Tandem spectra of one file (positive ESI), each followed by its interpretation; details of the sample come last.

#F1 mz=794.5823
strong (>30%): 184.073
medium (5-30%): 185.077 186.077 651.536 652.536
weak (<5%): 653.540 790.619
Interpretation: Likely formula C45H80NO8P ([M+H]+, ion C45H81NO8P+). Class: Glycerophospholipids. Retention 9.3 min.

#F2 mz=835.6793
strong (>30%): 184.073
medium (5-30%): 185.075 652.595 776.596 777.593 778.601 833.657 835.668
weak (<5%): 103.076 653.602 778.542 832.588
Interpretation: The ion is C47H93N2NaO6P+. Class: Sphingolipids. Retention 8.9 min.
Peak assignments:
  m/z 776.596 C44H84NNaO6P+ (C3H9N lost)
  m/z 777.593 C43H83N2NaO6P+ (C4H10 lost)
  m/z 778.601 C44H86NNaO6P+ (C3H7N lost)
  m/z 835.668 precursor

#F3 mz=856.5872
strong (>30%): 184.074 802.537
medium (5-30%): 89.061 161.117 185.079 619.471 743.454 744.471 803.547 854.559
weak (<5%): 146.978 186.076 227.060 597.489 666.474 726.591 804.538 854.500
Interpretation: Likely formula C50H82NO8P ([M+H]+, ion C50H83NO8P+). Class: Glycerophospholipids. Retention 8.9 min.
Peak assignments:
  m/z 161.117 C8H17O3+
  m/z 802.537 C46H77NO8P+ (C4H6 lost)
  m/z 804.538 C49H75NO6P+ (CH8O2 lost)

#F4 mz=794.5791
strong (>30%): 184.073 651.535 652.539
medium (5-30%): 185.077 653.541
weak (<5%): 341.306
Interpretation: Likely formula C45H80NO8P ([M+H]+, ion C45H81NO8P+). Class: Glycerophospholipids. Retention 9.5 min.

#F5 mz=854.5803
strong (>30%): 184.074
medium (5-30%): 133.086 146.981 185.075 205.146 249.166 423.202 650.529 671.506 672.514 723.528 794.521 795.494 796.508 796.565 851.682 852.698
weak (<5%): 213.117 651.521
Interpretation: The ion is C48H82NNaO8P+. Class: Glycerophospholipids. Retention 9.4 min.
Peak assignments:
  m/z 146.981 C2H5NaO4P+
  m/z 249.166 C19H21+
  m/z 795.494 C45H73NaO8P+ (C3H9N lost)

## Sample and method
Sample origin: Homo sapiens
Acquired on: maXis
Material: blood serum
Clinical group: inflammatory bowel disease
Data set: IBD 200 Human Fecal and Serum Samples 020520
Keywords: human, fecal, IBD
